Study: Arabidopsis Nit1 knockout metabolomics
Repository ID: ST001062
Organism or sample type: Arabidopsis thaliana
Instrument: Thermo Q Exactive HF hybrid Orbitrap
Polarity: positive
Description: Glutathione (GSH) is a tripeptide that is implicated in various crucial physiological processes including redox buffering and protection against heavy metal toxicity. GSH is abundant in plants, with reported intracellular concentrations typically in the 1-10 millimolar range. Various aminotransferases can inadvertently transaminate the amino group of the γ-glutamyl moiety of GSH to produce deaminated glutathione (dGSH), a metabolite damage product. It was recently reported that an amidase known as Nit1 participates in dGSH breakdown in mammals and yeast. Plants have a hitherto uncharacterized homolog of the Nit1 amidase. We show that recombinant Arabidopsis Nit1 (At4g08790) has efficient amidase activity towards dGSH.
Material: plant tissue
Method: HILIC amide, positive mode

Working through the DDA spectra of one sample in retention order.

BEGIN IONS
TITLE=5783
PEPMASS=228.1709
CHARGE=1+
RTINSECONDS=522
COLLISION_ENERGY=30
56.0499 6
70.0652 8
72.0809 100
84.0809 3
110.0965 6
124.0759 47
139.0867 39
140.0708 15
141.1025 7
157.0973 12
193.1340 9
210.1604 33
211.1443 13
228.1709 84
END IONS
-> The ion is C11H22N3O2+. (p = 0.95).
Peaks: m/z 56.0499 C3H6N+; m/z 70.0652 C4H8N+; m/z 72.0809 C4H10N+; m/z 110.0965 C7H12N+; m/z 124.0759 C7H10NO+; m/z 139.0867 C7H11N2O+ (C4H11NO lost); m/z 140.0708 C7H10NO2+ (C4H12N2 lost); m/z 141.1025 C7H13N2O+ (C4H9NO lost); m/z 157.0973 C7H13N2O2+ (C4H9N lost); m/z 193.1340 C11H17N2O+ (H2O + NH3 lost); m/z 210.1604 C11H20N3O+ (H2O lost); m/z 211.1443 C11H19N2O2+ (NH3 lost); m/z 228.1709 precursor

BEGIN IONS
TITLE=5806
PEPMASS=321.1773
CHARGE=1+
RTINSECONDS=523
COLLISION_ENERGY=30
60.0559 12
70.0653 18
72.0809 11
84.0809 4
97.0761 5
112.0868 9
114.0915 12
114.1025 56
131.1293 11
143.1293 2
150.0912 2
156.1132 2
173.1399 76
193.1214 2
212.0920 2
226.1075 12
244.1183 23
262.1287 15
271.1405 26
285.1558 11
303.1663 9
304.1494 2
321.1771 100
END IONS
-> Likely formula C12H24N4O6 ([M+H]+, ion C12H25N4O6+). (p = 0.99).
Peaks: m/z 70.0653 C4H8N+; m/z 72.0809 C4H10N+; m/z 84.0809 C5H10N+; m/z 97.0761 C5H9N2+; m/z 112.0868 C5H10N3+; m/z 114.0915 C6H12NO+; m/z 114.1025 C5H12N3+; m/z 131.1293 C5H15N4+; m/z 173.1399 C7H17N4O+; m/z 226.1075 C11H16NO4+ (CH9N3O2 lost); m/z 244.1183 C11H18NO5+ (CH7N3O lost); m/z 262.1287 C11H20NO6+ (CH5N3 lost); m/z 271.1405 C11H19N4O4+ (CH6O2 lost); m/z 285.1558 C12H21N4O4+ (2 H2O lost); m/z 303.1663 C12H23N4O5+ (H2O lost); m/z 321.1771 precursor

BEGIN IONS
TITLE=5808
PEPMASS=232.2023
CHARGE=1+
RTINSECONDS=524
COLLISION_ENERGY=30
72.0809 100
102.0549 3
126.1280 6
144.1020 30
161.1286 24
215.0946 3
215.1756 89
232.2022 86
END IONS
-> Likely formula C11H25N3O2 ([M+H]+, ion C11H26N3O2+). (p = 0.99).
Structure candidates for C11H25N3O2 [M+H]+, most likely first: 0.17 CC(O)C(=O)NCCCCNCCCCN (in silico); 0.83 none of these
Peaks: m/z 72.0809 C4H10N+; m/z 126.1280 C8H16N+; m/z 144.1020 C7H14NO2+ (C4H12N2 lost); m/z 161.1286 C7H17N2O2+ (C4H9N lost); m/z 215.1756 C11H23N2O2+ (NH3 lost); m/z 232.2022 precursor

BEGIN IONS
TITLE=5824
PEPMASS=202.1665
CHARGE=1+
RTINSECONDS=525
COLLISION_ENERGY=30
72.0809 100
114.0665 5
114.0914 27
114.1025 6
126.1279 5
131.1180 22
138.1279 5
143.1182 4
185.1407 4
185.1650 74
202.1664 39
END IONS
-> Likely formula C8H19N5O ([M+H]+, ion C8H20N5O+). Class: Carboxylic acids and derivatives. (p = 0.94).
Structure candidates for C8H19N5O [M+H]+, most likely first: 0.10 N=C(N)NCCCCNC(=O)CCN (in silico); 0.06 N=C(N)NCCC(=O)NCCCCN (in silico); 0.84 none of these
Peaks: m/z 72.0809 C4H10N+; m/z 114.0665 C4H8N3O+ (C4H12N2 lost); m/z 114.0914 C6H12NO+ (C2H8N4 lost); m/z 114.1025 C5H12N3+ (C3H8N2O lost); m/z 131.1180 C6H15N2O+ (C2H5N3 lost); m/z 143.1182 C7H15N2O+ (CH5N3 lost); m/z 202.1664 precursor

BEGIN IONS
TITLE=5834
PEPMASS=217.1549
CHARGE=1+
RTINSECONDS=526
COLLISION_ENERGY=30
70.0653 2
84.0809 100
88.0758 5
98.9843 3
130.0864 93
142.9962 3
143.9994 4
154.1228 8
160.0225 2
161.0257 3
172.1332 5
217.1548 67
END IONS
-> Likely formula C10H20N2O3 ([M+H]+, ion C10H21N2O3+). Class: Carboxylic acids and derivatives. (p = 0.98).
Structure candidates for C10H20N2O3 [M+H]+, most likely first: 0.06 2-amino-6-morpholin-4-ylhexanoic acid, NC(CCCCN1CCOCC1)C(=O)O; 0.04 NC(CCCCNCCCC=O)C(=O)O (in silico); 0.90 none of these
Peaks: m/z 84.0809 C5H10N+; m/z 88.0758 C4H10NO+; m/z 130.0864 C6H12NO2+ (C4H9NO lost); m/z 154.1228 C9H16NO+ (CH5NO2 lost); m/z 172.1332 C9H18NO2+ (CH3NO lost); m/z 217.1548 precursor

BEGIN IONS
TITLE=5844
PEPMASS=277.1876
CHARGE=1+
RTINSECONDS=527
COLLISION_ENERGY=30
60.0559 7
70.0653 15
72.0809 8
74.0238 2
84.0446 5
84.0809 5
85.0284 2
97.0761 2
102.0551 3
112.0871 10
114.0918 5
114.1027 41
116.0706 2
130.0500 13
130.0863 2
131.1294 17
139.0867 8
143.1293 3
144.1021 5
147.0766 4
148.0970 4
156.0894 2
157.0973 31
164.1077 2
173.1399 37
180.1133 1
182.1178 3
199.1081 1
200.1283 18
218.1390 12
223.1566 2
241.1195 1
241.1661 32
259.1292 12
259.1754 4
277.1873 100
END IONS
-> Likely formula C11H24N4O4 ([M+H]+, ion C11H25N4O4+). (p = 0.92).
Peaks: m/z 70.0653 C4H8N+; m/z 72.0809 C4H10N+; m/z 74.0238 C2H4NO2+; m/z 84.0446 C4H6NO+; m/z 84.0809 C5H10N+; m/z 85.0284 C4H5O2+; m/z 97.0761 C5H9N2+; m/z 102.0551 C4H8NO2+; m/z 112.0871 C5H10N3+; m/z 114.0918 C6H12NO+; m/z 114.1027 C5H12N3+; m/z 116.0706 C5H10NO2+; m/z 130.0500 C5H8NO3+; m/z 130.0863 C6H12NO2+; m/z 131.1294 C5H15N4+; m/z 139.0867 C7H11N2O+; m/z 143.1293 C6H15N4+; m/z 144.1021 C7H14NO2+; m/z 147.0766 C5H11N2O3+; m/z 148.0970 C6H14NO3+; m/z 157.0973 C7H13N2O2+; m/z 164.1077 C10H14NO+; m/z 173.1399 C7H17N4O+; m/z 182.1178 C10H16NO2+ (CH9N3O2 lost); m/z 200.1283 C10H18NO3+ (CH7N3O lost); m/z 218.1390 C10H20NO4+ (CH5N3 lost); m/z 241.1661 C11H21N4O2+ (2 H2O lost); m/z 277.1873 precursor

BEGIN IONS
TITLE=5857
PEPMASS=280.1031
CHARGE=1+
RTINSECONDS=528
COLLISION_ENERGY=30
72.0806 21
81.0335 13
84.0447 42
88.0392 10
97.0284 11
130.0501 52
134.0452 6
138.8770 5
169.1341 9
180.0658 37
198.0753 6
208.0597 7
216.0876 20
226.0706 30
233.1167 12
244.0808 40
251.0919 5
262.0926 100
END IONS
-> Likely formula C10H17NO8 ([M+H]+, ion C10H18NO8+). (p = 0.96).
Peaks: m/z 72.0806 C4H10N+; m/z 81.0335 C5H5O+; m/z 84.0447 C4H6NO+; m/z 88.0392 C3H6NO2+; m/z 97.0284 C5H5O2+; m/z 130.0501 C5H8NO3+; m/z 134.0452 C4H8NO4+; m/z 180.0658 C9H10NO3+; m/z 208.0597 C10H10NO4+ (H8O4 lost); m/z 216.0876 C9H14NO5+ (CH2O2 + H2O lost); m/z 226.0706 C10H12NO5+ (3 H2O lost); m/z 262.0926 C10H16NO7+ (H2O lost)

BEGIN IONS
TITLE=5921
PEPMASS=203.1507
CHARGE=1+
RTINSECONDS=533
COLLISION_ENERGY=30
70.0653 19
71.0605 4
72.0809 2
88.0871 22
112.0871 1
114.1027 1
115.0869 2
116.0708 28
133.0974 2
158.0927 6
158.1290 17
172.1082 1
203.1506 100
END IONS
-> The ion is C8H19N4O2+. Class: Carboxylic acids and derivatives. (p = 1.00).
Peaks: m/z 70.0653 C4H8N+; m/z 71.0605 C3H7N2+; m/z 72.0809 C4H10N+; m/z 88.0871 C3H10N3+; m/z 115.0869 C5H11N2O+ (C3H8N2O lost); m/z 116.0708 C5H10NO2+ (C3H9N3 lost); m/z 133.0974 C5H13N2O2+ (C3H6N2 lost); m/z 158.0927 C6H12N3O2+ (C2H7N lost); m/z 158.1290 C7H16N3O+ (CH3NO lost); m/z 203.1506 precursor

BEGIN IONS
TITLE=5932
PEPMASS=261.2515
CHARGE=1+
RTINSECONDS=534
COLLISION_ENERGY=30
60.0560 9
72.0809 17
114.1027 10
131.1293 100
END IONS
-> The ion is C10H29N8+. Class: Organonitrogen compounds. (p = 0.99).
Peaks: m/z 72.0809 C4H10N+; m/z 114.1027 C5H12N3+; m/z 131.1293 C5H15N4+

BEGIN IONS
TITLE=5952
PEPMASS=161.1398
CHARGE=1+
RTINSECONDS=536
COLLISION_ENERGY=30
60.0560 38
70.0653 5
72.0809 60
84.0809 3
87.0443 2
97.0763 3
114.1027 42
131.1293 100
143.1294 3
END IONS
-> Likely formula C6H16N4O ([M+H]+, ion C6H17N4O+). Class: Organonitrogen compounds. (p = 0.99).
Structure candidates for C6H16N4O [M+H]+, most likely first: 0.15 NC(N)=NCCCCNCO (in silico); 0.05 NCCCCN=C(N)NCO (in silico); 0.80 none of these
Peaks: m/z 70.0653 C4H8N+ (C2H9N3O lost); m/z 72.0809 C4H10N+ (C2H7N3O lost); m/z 114.1027 C5H12N3+ (CH5NO lost); m/z 131.1293 C5H15N4+ (CH2O lost)

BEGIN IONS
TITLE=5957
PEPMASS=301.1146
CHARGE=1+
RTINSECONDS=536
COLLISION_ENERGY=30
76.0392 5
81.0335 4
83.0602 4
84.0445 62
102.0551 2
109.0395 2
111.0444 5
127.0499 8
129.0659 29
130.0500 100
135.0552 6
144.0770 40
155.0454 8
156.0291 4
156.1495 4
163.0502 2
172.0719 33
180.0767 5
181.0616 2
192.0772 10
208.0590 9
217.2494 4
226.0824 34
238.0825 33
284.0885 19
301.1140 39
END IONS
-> Likely formula C11H16N4O6 ([M+H]+, ion C11H17N4O6+). Class: Carboxylic acids and derivatives. (p = 0.85).
Structure candidates for C11H16N4O6 [M+H]+, most likely first: 0.11 N#CCC(NC(=O)CCC(N)C(=O)O)C(=O)NCC(=O)O (in silico); 0.89 none of these
Peaks: m/z 76.0392 C2H6NO2+; m/z 84.0445 C4H6NO+; m/z 111.0444 C6H7O2+; m/z 127.0499 C5H7N2O2+; m/z 129.0659 C5H9N2O2+; m/z 130.0500 C5H8NO3+; m/z 135.0552 C7H7N2O+; m/z 144.0770 C5H10N3O2+; m/z 155.0454 C6H7N2O3+; m/z 172.0719 C6H10N3O3+; m/z 180.0767 C8H10N3O2+; m/z 192.0772 C9H10N3O2+; m/z 226.0824 C9H12N3O4+ (C2H5NO2 lost); m/z 238.0825 C10H12N3O4+ (CH5NO2 lost); m/z 284.0885 C11H14N3O6+ (NH3 lost); m/z 301.1140 precursor

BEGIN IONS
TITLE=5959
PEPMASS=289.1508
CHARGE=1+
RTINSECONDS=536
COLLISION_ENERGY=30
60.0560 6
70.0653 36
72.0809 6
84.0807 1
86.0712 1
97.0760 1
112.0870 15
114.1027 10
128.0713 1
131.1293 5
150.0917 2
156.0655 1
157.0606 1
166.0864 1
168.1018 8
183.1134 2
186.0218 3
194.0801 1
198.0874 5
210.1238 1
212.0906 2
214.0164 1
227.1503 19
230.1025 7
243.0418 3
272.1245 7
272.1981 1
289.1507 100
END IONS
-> Likely formula C11H20N4O5 ([M+H]+, ion C11H21N4O5+). (p = 0.87).
Peaks: m/z 70.0653 C4H8N+; m/z 72.0809 C4H10N+; m/z 112.0870 C5H10N3+; m/z 114.1027 C5H12N3+; m/z 131.1293 C5H15N4+; m/z 150.0917 C9H12NO+; m/z 168.1018 C9H14NO2+; m/z 183.1134 C9H15N2O2+; m/z 198.0874 C8H12N3O3+ (C3H9NO2 lost); m/z 227.1503 C10H19N4O2+ (CH2O3 lost); m/z 230.1025 C10H16NO5+ (CH5N3 lost); m/z 272.1245 C11H18N3O5+ (NH3 lost); m/z 289.1507 precursor

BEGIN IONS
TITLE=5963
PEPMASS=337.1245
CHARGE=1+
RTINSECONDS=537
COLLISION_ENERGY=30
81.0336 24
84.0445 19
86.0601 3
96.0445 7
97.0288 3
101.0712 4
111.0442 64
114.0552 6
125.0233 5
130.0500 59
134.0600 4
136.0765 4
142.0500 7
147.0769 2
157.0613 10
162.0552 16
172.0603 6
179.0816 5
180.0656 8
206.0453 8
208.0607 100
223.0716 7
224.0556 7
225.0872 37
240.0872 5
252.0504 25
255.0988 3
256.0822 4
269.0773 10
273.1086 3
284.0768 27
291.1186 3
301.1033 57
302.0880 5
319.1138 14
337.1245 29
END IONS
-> Likely formula C12H20N2O9 ([M+H]+, ion C12H21N2O9+). Class: Carboxylic acids and derivatives. (p = 0.98).
Peaks: m/z 81.0336 C5H5O+; m/z 84.0445 C4H6NO+; m/z 96.0445 C5H6NO+; m/z 111.0442 C6H7O2+; m/z 114.0552 C5H8NO2+; m/z 125.0233 C6H5O3+; m/z 130.0500 C5H8NO3+; m/z 134.0600 C8H8NO+; m/z 142.0500 C6H8NO3+; m/z 157.0613 C6H9N2O3+; m/z 162.0552 C9H8NO2+; m/z 172.0603 C7H10NO4+; m/z 179.0816 C9H11N2O2+; m/z 180.0656 C9H10NO3+; m/z 206.0453 C10H8NO4+; m/z 208.0607 C10H10NO4+; m/z 223.0716 C10H11N2O4+; m/z 224.0556 C10H10NO5+; m/z 225.0872 C10H13N2O4+; m/z 240.0872 C11H14NO5+ (CH7NO4 lost); m/z 252.0504 C11H10NO6+ (CH11NO3 lost); m/z 256.0822 C11H14NO6+ (CH7NO3 lost); m/z 269.0773 C11H13N2O6+ (CH8O3 lost); m/z 284.0768 C12H14NO7+ (2 H2O + NH3 lost); m/z 301.1033 C12H17N2O7+ (2 H2O lost); m/z 302.0880 C12H16NO8+ (H2O + NH3 lost); m/z 319.1138 C12H19N2O8+ (H2O lost); m/z 337.1245 precursor

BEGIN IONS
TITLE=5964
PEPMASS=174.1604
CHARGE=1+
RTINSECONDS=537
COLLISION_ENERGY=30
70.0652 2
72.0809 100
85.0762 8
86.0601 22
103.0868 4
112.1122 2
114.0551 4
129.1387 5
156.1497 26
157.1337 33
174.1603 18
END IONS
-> Likely formula C8H19N3O ([M+H]+, ion C8H20N3O+). Class: Carboxylic acids and derivatives. (p = 0.97).
Structure candidates for C8H19N3O [M+H]+, most likely first: 0.09 N-[3-(4-aminobutylamino)propyl]formamide, NCCCCNCCCNC=O (in silico); 0.06 NCCCCN(C=O)CCCN (in silico); 0.03 NCCCNCCCCNC=O (in silico); 0.82 none of these
Peaks: m/z 72.0809 C4H10N+; m/z 85.0762 C4H9N2+ (C4H11NO lost); m/z 86.0601 C4H8NO+ (C4H12N2 lost); m/z 103.0868 C4H11N2O+ (C4H9N lost); m/z 129.1387 C7H17N2+ (CH3NO lost); m/z 156.1497 C8H18N3+ (H2O lost); m/z 157.1337 C8H17N2O+ (NH3 lost); m/z 174.1603 precursor

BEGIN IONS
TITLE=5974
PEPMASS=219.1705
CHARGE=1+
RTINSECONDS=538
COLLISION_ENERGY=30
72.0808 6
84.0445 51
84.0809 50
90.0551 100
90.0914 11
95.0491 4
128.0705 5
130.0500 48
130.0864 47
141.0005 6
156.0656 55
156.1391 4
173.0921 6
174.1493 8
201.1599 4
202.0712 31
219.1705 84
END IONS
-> Likely formula C10H22N2O3 ([M+H]+, ion C10H23N2O3+). Class: Carboxylic acids and derivatives. (p = 0.93).
Structure candidates for C10H22N2O3 [M+H]+, most likely first: 0.06 CCC(O)CNCCCCC(N)C(=O)O (in silico); 0.04 6-amino-2-(4-hydroxybutylamino)hexanoic acid, NCCCCC(NCCCCO)C(=O)O; 0.04 6-amino-2-(2-hydroxybutylamino)hexanoic acid, CCC(O)CNC(CCCCN)C(=O)O; 0.03 CC(O)C(C)NCCCCC(N)C(=O)O (in silico); 0.03 NC(CCCCNCCCCO)C(=O)O (in silico); 0.80 none of these
Peaks: m/z 72.0808 C4H10N+; m/z 84.0445 C4H6NO+; m/z 84.0809 C5H10N+; m/z 90.0551 C3H8NO2+; m/z 90.0914 C4H12NO+; m/z 95.0491 C6H7O+; m/z 130.0864 C6H12NO2+ (C4H11NO lost); m/z 174.1493 C9H20NO2+ (CH3NO lost); m/z 201.1599 C10H21N2O2+ (H2O lost); m/z 219.1705 precursor

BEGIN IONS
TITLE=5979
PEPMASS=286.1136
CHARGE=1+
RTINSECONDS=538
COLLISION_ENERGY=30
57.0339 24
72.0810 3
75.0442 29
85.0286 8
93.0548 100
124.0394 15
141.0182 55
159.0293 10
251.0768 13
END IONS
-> Likely formula C9H16O9 ([M+NH4]+, ion C9H20NO9+). (p = 0.97).
Peaks: m/z 57.0339 C3H5O+; m/z 75.0442 C3H7O2+; m/z 85.0286 C4H5O2+; m/z 93.0548 C3H9O3+; m/z 141.0182 C6H5O4+; m/z 159.0293 C6H7O5+; m/z 251.0768 C9H15O8+ (H2O + NH3 lost)

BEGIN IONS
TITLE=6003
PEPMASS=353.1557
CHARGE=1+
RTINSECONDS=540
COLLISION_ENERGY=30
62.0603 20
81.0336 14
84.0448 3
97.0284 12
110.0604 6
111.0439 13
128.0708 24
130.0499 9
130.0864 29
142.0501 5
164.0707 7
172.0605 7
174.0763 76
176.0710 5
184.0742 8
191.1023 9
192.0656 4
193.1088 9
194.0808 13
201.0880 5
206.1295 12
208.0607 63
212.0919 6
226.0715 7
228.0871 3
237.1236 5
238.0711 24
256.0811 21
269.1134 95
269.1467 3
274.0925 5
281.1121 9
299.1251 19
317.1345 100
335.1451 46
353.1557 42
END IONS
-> Likely formula C13H24N2O9 ([M+H]+, ion C13H25N2O9+). Class: Carboxylic acids and derivatives. (p = 0.99).
Peaks: m/z 62.0603 C2H8NO+; m/z 81.0336 C5H5O+; m/z 97.0284 C5H5O2+; m/z 110.0604 C6H8NO+; m/z 111.0439 C6H7O2+; m/z 128.0708 C6H10NO2+; m/z 130.0499 C5H8NO3+; m/z 130.0864 C6H12NO2+; m/z 142.0501 C6H8NO3+; m/z 164.0707 C9H10NO2+; m/z 172.0605 C7H10NO4+; m/z 174.0763 C7H12NO4+; m/z 176.0710 C10H10NO2+; m/z 191.1023 C7H15N2O4+; m/z 192.0656 C10H10NO3+; m/z 194.0808 C10H12NO3+; m/z 201.0880 C8H13N2O4+; m/z 208.0607 C10H10NO4+; m/z 212.0919 C10H14NO4+; m/z 226.0715 C10H12NO5+; m/z 237.1236 C12H17N2O3+; m/z 238.0711 C11H12NO5+; m/z 256.0811 C11H14NO6+ (C2H11NO3 lost); m/z 269.1134 C12H17N2O5+ (CH8O4 lost); m/z 274.0925 C11H16NO7+ (C2H9NO2 lost); m/z 299.1251 C13H19N2O6+ (3 H2O lost); m/z 317.1345 C13H21N2O7+ (2 H2O lost); m/z 335.1451 C13H23N2O8+ (H2O lost); m/z 353.1557 precursor

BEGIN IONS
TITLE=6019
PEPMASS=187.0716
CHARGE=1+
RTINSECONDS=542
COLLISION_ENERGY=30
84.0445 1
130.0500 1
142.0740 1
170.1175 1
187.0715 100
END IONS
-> The ion is C7H11N2O4+. (p = 0.97).
Peaks: m/z 84.0445 C4H6NO+; m/z 130.0500 C5H8NO3+ (C2H3NO lost); m/z 187.0715 precursor
